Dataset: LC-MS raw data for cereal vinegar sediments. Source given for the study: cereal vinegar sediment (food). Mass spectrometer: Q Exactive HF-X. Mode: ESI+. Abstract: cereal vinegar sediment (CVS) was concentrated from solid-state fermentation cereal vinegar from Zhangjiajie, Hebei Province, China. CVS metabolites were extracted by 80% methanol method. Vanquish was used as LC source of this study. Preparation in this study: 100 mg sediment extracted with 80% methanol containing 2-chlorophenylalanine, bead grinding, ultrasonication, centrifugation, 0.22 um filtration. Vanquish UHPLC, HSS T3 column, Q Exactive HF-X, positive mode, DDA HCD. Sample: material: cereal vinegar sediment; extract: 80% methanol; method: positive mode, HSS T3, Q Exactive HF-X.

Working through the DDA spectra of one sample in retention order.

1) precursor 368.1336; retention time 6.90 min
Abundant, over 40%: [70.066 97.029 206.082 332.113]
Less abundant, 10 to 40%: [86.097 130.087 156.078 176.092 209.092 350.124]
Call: Composition C17H22NO8+; not identified further. Estimated probability 0.99.
Peak assignments: 70.066: C4H8N+; 86.097: C5H12N+; 97.029: C5H5O2+; 130.087: C6H12NO2+; 176.092: C7H14NO4+; 206.082: C11H12NO3+; 332.113: C17H18NO6+ (loss of 2 H2O); 350.124: C17H20NO7+ (loss of H2O)

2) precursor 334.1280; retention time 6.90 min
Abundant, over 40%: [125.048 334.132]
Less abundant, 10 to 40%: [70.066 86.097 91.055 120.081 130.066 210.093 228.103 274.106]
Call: C17H20NO6+; most likely C17H19NO6 as [M+H]+. No structure assigned. Estimated probability 0.84.
Peak assignments: 70.066: C4H8N+; 86.097: C5H12N+; 91.055: C7H7+; 120.081: C8H10N+; 125.048: C6H7NO2+•; 130.066: C9H8N+; 210.093: C14H12NO+; 228.103: C14H14NO2+; 334.132: C17H20NO6+ (precursor)

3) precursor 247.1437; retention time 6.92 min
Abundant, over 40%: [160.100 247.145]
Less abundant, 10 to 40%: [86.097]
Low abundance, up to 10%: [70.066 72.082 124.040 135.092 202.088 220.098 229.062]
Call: Best ion formula, uncertain: C14H19N2O2+. Estimated probability 0.89.
Peak assignments: 70.066: C4H8N+; 72.082: C4H10N+; 86.097: C5H12N+; 124.040: C6H6NO2+; 135.092: C8H11N2+; 160.100: C10H12N2+•; 202.088: C12H12NO2+ (loss of C2H7N); 247.145: C14H19N2O2+ (precursor)

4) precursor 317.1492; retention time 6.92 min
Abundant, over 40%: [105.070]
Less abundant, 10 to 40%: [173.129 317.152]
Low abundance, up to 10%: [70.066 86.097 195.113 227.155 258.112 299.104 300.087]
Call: C17H21N2O4+; most likely C17H20N2O4 as [M+H]+. No structure assigned. Estimated probability 0.81.
Peak assignments: 70.066: C4H8N+; 86.097: C5H12N+; 105.070: C8H9+; 227.155: C15H19N2+ (loss of C2H2O4); 317.152: C17H21N2O4+ (precursor)

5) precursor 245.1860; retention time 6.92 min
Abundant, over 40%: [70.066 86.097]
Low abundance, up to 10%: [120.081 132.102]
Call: Composition C12H25N2O3+; not identified further. Class: Carboxylic acids and derivatives. Estimated probability 1.00.
Peak assignments: 70.066: C4H8N+; 86.097: C5H12N+; 120.081: C8H10N+

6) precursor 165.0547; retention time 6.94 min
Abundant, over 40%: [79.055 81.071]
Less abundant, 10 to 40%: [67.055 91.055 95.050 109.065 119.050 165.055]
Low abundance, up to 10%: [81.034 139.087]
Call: Composition C9H9O3+; not identified further. Estimated probability 1.00.
Peak assignments: 67.055: C5H7+ (loss of C4H2O3); 79.055: C6H7+ (loss of C3H2O3); 81.034: C5H5O+ (loss of C4H4O2); 81.071: C6H9+ (loss of C3O3); 91.055: C7H7+ (loss of C2H2O3); 95.050: C6H7O+ (loss of C3H2O2); 109.065: C7H9O+ (loss of C2O2); 119.050: C8H7O+ (loss of CH2O2); 165.055: C9H9O3+ (precursor)

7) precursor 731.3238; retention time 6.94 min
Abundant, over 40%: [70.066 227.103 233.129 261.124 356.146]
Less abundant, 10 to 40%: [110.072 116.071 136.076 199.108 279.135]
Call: C34H47N6O12+; most likely C34H46N6O12 as [M+H]+. No structure assigned. Class: Polypeptides. Estimated probability 0.93.
Peak assignments: 70.066: C4H8N+; 110.072: C5H8N3+; 116.071: C5H10NO2+; 136.076: C8H10NO+; 199.108: C9H15N2O3+; 227.103: C10H15N2O4+; 233.129: C13H17N2O2+; 261.124: C14H17N2O3+; 279.135: C14H19N2O4+

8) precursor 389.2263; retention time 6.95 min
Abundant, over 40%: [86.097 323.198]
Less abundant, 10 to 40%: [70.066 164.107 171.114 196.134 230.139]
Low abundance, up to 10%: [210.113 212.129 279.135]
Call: Composition C18H33N2O7+; not identified further. Class: Carboxylic acids and derivatives. Estimated probability 0.94.
Peak assignments: 70.066: C4H8N+; 86.097: C5H12N+; 164.107: C10H14NO+; 171.114: C8H15N2O2+; 196.134: C11H18NO2+; 210.113: C11H16NO3+; 212.129: C11H18NO3+; 230.139: C11H20NO4+; 323.198: C17H27N2O4+ (loss of CH6O3)

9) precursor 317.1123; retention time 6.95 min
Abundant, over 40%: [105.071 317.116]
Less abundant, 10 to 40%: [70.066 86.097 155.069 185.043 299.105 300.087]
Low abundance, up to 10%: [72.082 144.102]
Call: Level 4: C16H16N2O5 | [M+H]+.
Peak assignments: 70.066: C4H8N+; 72.082: C4H10N+; 105.071: C8H9+; 299.105: C16H15N2O4+ (loss of H2O); 300.087: C16H14NO5+ (loss of NH3); 317.116: C16H17N2O5+ (precursor)

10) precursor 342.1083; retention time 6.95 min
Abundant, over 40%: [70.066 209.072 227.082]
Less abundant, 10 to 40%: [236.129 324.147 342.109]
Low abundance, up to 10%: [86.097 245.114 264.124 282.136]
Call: Formula C17H15N3O5 ([M+H]+), rings plus double bonds: 12. No structure assigned.
Peak assignments: 70.066: C4H8N+; 209.072: C13H9N2O+; 227.082: C13H11N2O2+; 342.109: C17H16N3O5+ (precursor)

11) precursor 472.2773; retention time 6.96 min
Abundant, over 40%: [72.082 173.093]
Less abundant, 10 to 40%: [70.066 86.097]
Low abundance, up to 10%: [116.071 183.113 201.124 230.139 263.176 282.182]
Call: C21H38N5O7+; most likely C21H37N5O7 as [M+H]+. No structure assigned. Class: Polypeptides. Estimated probability 0.97.
Candidates for C21H37N5O7 [M+H]+, with the chance of each: 0.06 CC(C)C(NC(=O)C(N)C(C)O)C(=O)NC(C(=O)N1CCCC1C(=O)NCC(=O)O)C(C)C; 0.05 CC(C)C(N)C(=O)NC(C(=O)NC(C(=O)N1CCCC1C(=O)NCC(=O)O)C(C)C)C(C)O (in silico); 0.04 CCC(C)C(N)C(=O)NC(CO)C(=O)NC(C(=O)N1CCCC1C(=O)NCC(=O)O)C(C)C (in silico); 0.85 other
Peak assignments: 70.066: C4H8N+; 72.082: C4H10N+; 86.097: C5H12N+; 116.071: C5H10NO2+; 173.093: C7H13N2O3+; 183.113: C9H15N2O2+; 201.124: C9H17N2O3+; 263.176: C15H23N2O2+

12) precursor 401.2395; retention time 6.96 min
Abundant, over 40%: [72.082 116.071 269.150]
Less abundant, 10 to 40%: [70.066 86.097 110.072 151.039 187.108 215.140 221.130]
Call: C18H33N4O6+; most likely C18H32N4O6 as [M+H]+. No structure assigned. Estimated probability 0.99.
Peak assignments: 70.066: C4H8N+; 72.082: C4H10N+; 86.097: C5H12N+; 110.072: C5H8N3+; 116.071: C5H10NO2+; 151.039: C8H7O3+; 187.108: C8H15N2O3+; 215.140: C10H19N2O3+; 221.130: C12H17N2O2+; 269.150: C13H21N2O4+

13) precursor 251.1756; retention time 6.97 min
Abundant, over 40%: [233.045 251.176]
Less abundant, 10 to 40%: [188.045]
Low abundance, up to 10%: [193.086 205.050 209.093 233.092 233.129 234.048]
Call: Not annotated.

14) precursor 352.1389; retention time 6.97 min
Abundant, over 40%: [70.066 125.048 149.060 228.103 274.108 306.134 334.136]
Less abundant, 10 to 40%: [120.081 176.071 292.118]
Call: No confident match or formula.

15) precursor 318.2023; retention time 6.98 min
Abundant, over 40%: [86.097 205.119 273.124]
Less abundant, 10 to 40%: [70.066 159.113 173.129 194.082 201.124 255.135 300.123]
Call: C14H28N3O5+; most likely C14H27N3O5 as [M+H]+. No structure assigned. Estimated probability 0.98.
Peak assignments: 70.066: C4H8N+; 86.097: C5H12N+; 159.113: C7H15N2O2+; 173.129: C8H17N2O2+; 201.124: C9H17N2O3+; 205.119: C8H17N2O4+; 255.135: C12H19N2O4+ (loss of C2H9NO)

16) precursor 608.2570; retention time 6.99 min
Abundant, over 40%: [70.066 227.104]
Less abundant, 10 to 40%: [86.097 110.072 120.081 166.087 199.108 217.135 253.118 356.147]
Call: C27H38N5O11+; most likely C27H37N5O11 as [M+H]+. No structure assigned. Class: Polypeptides. Estimated probability 0.97.
Peak assignments: 70.066: C4H8N+; 86.097: C5H12N+; 110.072: C5H8N3+; 120.081: C8H10N+; 166.087: C9H12NO2+; 199.108: C9H15N2O3+; 217.135: C13H17N2O+; 227.104: C10H15N2O4+; 253.118: C10H15N5O3+•; 356.147: C15H22N3O7+

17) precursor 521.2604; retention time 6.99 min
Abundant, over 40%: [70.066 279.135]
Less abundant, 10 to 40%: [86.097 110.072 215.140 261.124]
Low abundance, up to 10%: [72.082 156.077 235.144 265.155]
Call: C25H37N4O8+; most likely C25H36N4O8 as [M+H]+. No structure assigned. Estimated probability 1.00.
Peak assignments: 70.066: C4H8N+; 72.082: C4H10N+; 86.097: C5H12N+; 110.072: C5H8N3+; 156.077: C6H10N3O2+; 215.140: C10H19N2O3+; 235.144: C13H19N2O2+; 261.124: C14H17N2O3+; 265.155: C14H21N2O3+; 279.135: C14H19N2O4+

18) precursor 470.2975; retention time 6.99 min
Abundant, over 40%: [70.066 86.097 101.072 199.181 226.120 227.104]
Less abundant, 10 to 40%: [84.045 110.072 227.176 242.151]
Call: C22H40N5O6+; most likely C22H39N5O6 as [M+H]+. No structure assigned. Estimated probability 0.99.
Peak assignments: 70.066: C4H8N+; 84.045: C4H6NO+; 86.097: C5H12N+; 101.072: C4H9N2O+; 110.072: C5H8N3+; 199.181: C11H23N2O+; 226.120: C10H16N3O3+; 227.104: C10H15N2O4+; 227.176: C12H23N2O2+; 242.151: C11H20N3O3+

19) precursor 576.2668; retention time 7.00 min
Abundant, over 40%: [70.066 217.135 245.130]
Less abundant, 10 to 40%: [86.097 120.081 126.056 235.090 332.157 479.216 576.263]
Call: C27H38N5O9+; most likely C27H37N5O9 as [M+H]+. No structure assigned. Class: Polypeptides. Estimated probability 1.00.
Peak assignments: 70.066: C4H8N+; 86.097: C5H12N+; 120.081: C8H10N+; 126.056: C6H8NO2+; 217.135: C13H17N2O+; 245.130: C14H17N2O2+; 332.157: C12H22N5O6+; 479.216: C22H31N4O8+ (loss of C5H7NO); 576.263: C27H38N5O9+ (precursor)

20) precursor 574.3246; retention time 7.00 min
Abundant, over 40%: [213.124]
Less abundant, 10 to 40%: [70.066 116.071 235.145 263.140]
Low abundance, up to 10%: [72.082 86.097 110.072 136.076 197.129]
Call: Composition C29H44N5O7+; not identified further. Class: Polypeptides. Estimated probability 0.99.
Peak assignments: 70.066: C4H8N+; 72.082: C4H10N+; 86.097: C5H12N+; 110.072: C5H8N3+; 116.071: C5H10NO2+; 136.076: C8H10NO+; 197.129: C10H17N2O2+; 213.124: C10H17N2O3+; 235.145: C13H19N2O2+; 263.140: C14H19N2O3+
